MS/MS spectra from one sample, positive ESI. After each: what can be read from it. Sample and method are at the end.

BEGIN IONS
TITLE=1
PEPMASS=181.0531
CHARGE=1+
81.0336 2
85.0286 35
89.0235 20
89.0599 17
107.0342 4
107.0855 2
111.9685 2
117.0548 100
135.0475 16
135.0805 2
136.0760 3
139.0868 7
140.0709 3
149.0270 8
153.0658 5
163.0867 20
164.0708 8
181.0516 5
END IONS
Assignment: Likely formula C6H12O4S ([M+H]+, ion C6H13O4S+). RT 1.0 min.
Peak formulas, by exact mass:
85.0286 C4H5O2+
89.0235 C3H5O3+
89.0599 C4H9O2+
107.0342 C3H7O4+
117.0548 C5H9O3+
135.0475 C5H11O2S+
149.0270 C5H9O3S+
181.0516 C6H13O4S+ precursor

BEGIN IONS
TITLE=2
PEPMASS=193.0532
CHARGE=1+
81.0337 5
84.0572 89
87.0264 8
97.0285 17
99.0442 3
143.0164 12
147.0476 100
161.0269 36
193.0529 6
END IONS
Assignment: Likely formula C7H12O4S ([M+H]+, ion C7H13O4S+). RT 1.1 min.
Peak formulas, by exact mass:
81.0337 C5H5O+
87.0264 C4H7S+
97.0285 C5H5O2+
143.0164 C6H7O2S+
147.0476 C6H11O2S+
161.0269 C6H9O3S+
193.0529 C7H13O4S+ precursor

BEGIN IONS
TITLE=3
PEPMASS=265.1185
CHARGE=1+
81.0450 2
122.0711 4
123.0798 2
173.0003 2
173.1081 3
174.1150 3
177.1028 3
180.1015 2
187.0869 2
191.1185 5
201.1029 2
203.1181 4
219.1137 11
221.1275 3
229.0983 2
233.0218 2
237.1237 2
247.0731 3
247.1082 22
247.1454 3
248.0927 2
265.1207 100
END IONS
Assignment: Unassigned. RT 1.5 min.

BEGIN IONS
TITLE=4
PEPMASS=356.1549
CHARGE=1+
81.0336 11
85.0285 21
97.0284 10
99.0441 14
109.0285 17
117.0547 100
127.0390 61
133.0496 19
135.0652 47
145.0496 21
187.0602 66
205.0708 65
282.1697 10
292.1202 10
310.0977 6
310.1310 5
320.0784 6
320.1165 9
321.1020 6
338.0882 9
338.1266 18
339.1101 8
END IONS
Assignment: Likely formula C13H22O10 ([M+NH4]+, ion C13H26NO10+). Likely class: Glycerolipids. RT 2.6 min.
Peak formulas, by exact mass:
81.0336 C5H5O+
85.0285 C4H5O2+
97.0284 C5H5O2+
99.0441 C5H7O2+
109.0285 C6H5O2+
117.0547 C5H9O3+
127.0390 C6H7O3+
133.0496 C5H9O4+
135.0652 C5H11O4+
145.0496 C6H9O4+
187.0602 C8H11O5+
205.0708 C8H13O6+

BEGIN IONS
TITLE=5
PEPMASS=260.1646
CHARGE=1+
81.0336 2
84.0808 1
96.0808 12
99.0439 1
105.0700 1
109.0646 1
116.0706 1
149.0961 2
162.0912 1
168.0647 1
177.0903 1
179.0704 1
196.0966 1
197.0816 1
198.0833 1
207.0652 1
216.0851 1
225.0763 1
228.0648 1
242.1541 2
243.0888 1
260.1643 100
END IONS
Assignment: The ion is C16H22NO2+. RT 2.8 min.
Peak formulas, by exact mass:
81.0336 C5H5O+
84.0808 C5H10N+
96.0808 C6H10N+
99.0439 C5H7O2+
105.0700 C8H9+
109.0646 C7H9O+
116.0706 C5H10NO2+
149.0961 C10H13O+
162.0912 C10H12NO+
177.0903 C11H13O2+
242.1541 C16H20NO+
260.1643 C16H22NO2+ precursor

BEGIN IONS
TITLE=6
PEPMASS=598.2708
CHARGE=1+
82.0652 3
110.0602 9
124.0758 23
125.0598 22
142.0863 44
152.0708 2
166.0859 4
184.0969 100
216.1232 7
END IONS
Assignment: Ion formula probably C25H44NO15+. RT 2.8 min.
Peak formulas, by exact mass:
110.0602 C6H8NO+
124.0758 C7H10NO+
125.0598 C7H9O2+
142.0863 C7H12NO2+
166.0859 C9H12NO2+
184.0969 C9H14NO3+
216.1232 C10H18NO4+

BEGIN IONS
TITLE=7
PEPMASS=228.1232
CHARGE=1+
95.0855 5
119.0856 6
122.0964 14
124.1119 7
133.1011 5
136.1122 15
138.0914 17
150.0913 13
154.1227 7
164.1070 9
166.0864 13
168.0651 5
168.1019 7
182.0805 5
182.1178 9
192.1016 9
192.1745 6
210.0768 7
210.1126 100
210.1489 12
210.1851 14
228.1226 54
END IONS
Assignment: Likely formula C11H17NO4 ([M+H]+, ion C11H18NO4+). RT 3.0 min.
Peak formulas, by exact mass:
95.0855 C7H11+
119.0856 C9H11+
122.0964 C8H12N+
124.1119 C8H14N+
136.1122 C9H14N+
138.0914 C8H12NO+
150.0913 C9H12NO+
154.1227 C9H16NO+
164.1070 C10H14NO+
166.0864 C9H12NO2+
168.0651 C8H10NO3+
168.1019 C9H14NO2+
182.0805 C9H12NO3+
182.1178 C10H16NO2+
192.1016 C11H14NO2+
210.1126 C11H16NO3+
228.1226 C11H18NO4+ precursor

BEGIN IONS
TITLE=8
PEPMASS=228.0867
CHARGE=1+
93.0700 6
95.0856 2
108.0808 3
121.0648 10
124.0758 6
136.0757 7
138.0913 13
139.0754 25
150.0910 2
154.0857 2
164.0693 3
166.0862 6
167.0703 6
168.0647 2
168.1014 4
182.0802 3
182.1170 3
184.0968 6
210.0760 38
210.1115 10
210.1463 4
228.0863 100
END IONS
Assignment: Likely formula C10H13NO5 ([M+H]+, ion C10H14NO5+). RT 3.2 min.
Peak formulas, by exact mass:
93.0700 C7H9+
95.0856 C7H11+
108.0808 C7H10N+
121.0648 C8H9O+
124.0758 C7H10NO+
136.0757 C8H10NO+
138.0913 C8H12NO+
139.0754 C8H11O2+
150.0910 C9H12NO+
154.0857 C8H12NO2+
166.0862 C9H12NO2+
167.0703 C9H11O3+
184.0968 C9H14NO3+
210.0760 C10H12NO4+
228.0863 C10H14NO5+ precursor

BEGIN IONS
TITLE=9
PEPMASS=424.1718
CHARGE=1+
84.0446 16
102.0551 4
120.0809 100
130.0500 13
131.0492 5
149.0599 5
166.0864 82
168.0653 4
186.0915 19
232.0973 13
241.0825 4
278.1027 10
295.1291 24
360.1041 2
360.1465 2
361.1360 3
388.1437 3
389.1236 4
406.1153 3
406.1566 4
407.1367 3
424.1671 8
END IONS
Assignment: Level 3: related to the [M+H]+ ion of Glutamylphenylalanine, NC(CCC(=O)NC(Cc1ccccc1)C(=O)O)C(=O)O, with +C5H7NO3 (+129.0426 Da). (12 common, 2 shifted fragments) So [M+H]+ of C19H25N3O8. The link is tentative. RT 3.4 min.
Peak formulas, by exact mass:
84.0446 C4H6NO+
120.0809 C8H10N+
130.0500 C5H8NO3+
131.0492 C9H7O+
149.0599 C9H9O2+
166.0864 C9H12NO2+
186.0915 C12H12NO+
232.0973 C13H14NO3+
278.1027 C14H16NO5+
295.1291 C14H19N2O5+
424.1671 C19H26N3O8+ precursor

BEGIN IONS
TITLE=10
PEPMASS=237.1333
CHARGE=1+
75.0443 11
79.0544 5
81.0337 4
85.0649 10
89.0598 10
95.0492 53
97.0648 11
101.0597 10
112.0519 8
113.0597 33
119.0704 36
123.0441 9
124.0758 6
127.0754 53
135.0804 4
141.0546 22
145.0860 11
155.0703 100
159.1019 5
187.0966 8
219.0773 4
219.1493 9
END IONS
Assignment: Likely formula C10H20O6 ([M+H]+, ion C10H21O6+). RT 3.6 min.
Peak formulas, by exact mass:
75.0443 C3H7O2+
79.0544 C6H7+
81.0337 C5H5O+
85.0649 C5H9O+
89.0598 C4H9O2+
95.0492 C6H7O+
97.0648 C6H9O+
101.0597 C5H9O2+
113.0597 C6H9O2+
119.0704 C5H11O3+
123.0441 C7H7O2+
127.0754 C7H11O2+
135.0804 C9H11O+
141.0546 C7H9O3+
155.0703 C8H11O3+
159.1019 C8H15O3+
187.0966 C9H15O4+

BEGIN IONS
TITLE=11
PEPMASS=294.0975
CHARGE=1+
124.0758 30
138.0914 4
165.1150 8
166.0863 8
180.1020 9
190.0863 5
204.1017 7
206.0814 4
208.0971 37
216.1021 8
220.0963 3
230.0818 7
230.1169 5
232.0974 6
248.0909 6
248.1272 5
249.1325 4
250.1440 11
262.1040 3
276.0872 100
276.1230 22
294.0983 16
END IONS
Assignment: Likely formula C14H15NO6 ([M+H]+, ion C14H16NO6+). RT 3.7 min.
Peak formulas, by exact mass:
124.0758 C7H10NO+
166.0863 C9H12NO2+
180.1020 C10H14NO2+
190.0863 C11H12NO2+
204.1017 C12H14NO2+
206.0814 C11H12NO3+
208.0971 C11H14NO3+
216.1021 C13H14NO2+
230.0818 C13H12NO3+
232.0974 C13H14NO3+
276.0872 C14H14NO5+
294.0983 C14H16NO6+ precursor

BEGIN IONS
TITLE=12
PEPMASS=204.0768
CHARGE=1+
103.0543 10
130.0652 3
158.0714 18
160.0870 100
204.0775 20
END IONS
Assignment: Likely formula C10H9N3O2 ([M+H]+, ion C10H10N3O2+). RT 4.3 min.
Peak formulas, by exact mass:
103.0543 C8H7+
158.0714 C9H8N3+
160.0870 C9H10N3+
204.0775 C10H10N3O2+ precursor

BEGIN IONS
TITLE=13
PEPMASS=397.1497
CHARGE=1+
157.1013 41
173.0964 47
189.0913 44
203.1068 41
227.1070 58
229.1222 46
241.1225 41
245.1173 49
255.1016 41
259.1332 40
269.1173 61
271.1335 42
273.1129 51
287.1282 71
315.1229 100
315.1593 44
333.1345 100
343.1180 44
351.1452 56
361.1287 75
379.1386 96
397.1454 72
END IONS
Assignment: No confident match or formula. RT 4.4 min.

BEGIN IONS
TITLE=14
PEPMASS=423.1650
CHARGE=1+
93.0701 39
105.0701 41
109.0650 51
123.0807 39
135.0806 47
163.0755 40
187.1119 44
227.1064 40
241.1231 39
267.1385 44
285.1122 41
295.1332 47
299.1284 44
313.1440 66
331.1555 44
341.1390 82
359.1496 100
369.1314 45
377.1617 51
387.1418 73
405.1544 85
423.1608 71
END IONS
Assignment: No annotation. RT 4.9 min.

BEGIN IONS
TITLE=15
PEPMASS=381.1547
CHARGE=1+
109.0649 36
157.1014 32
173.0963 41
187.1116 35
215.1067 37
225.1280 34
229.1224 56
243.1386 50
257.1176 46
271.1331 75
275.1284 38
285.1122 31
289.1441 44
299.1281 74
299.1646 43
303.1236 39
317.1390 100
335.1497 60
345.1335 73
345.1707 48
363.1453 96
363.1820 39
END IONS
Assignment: No confident match or formula. RT 5.1 min.

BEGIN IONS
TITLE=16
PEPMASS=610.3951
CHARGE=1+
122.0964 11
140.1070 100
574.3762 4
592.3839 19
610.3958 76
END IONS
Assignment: Ion formula probably C33H56NO9+. RT 5.1 min.
Peak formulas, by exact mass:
122.0964 C8H12N+
140.1070 C8H14NO+
592.3839 C33H54NO8+
610.3958 C33H56NO9+ precursor

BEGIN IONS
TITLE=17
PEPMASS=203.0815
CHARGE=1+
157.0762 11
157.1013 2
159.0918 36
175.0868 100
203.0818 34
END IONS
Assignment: Likely formula C11H10N2O2 ([M+H]+, ion C11H11N2O2+). RT 5.8 min.
Peak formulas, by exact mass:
157.0762 C10H9N2+
159.0918 C10H11N2+
175.0868 C10H11N2O+
203.0818 C11H11N2O2+ precursor
Chance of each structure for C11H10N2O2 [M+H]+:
6,7-dimethylquinoxaline-2-carboxylic acid, Cc1cc2ncc(C(=O)O)nc2cc1C 0.29
something else 0.71

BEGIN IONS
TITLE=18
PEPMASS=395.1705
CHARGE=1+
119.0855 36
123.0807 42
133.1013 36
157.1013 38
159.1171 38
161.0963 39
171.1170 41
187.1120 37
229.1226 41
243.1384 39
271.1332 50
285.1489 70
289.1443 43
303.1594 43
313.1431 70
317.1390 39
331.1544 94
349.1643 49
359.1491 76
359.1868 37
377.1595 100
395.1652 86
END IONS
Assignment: No annotation. RT 6.0 min.

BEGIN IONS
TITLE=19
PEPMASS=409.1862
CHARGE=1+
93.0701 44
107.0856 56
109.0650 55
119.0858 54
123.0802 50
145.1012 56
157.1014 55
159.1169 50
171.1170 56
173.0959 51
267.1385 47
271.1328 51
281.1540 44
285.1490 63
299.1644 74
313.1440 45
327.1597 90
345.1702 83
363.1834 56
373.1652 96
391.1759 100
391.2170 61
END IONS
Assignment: Not annotated. RT 6.1 min.

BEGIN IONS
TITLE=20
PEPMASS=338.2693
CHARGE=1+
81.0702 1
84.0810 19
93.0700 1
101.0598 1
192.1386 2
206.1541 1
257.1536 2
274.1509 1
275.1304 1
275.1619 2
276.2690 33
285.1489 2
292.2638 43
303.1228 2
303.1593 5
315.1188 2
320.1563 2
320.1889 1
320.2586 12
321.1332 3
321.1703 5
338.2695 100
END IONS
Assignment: The ion is C20H36NO3+. RT 6.2 min.
Peak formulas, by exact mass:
84.0810 C5H10N+
192.1386 C12H18NO+
276.2690 C19H34N+
292.2638 C19H34NO+
320.2586 C20H34NO2+
338.2695 C20H36NO3+ precursor

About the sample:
Source given for the study: environmental samples
Acquired on: Q Exactive
Extract: solid phase extraction (PPL), methanol
Method: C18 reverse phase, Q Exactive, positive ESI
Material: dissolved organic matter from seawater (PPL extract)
Title: Lab ETNP 2017 and 2018
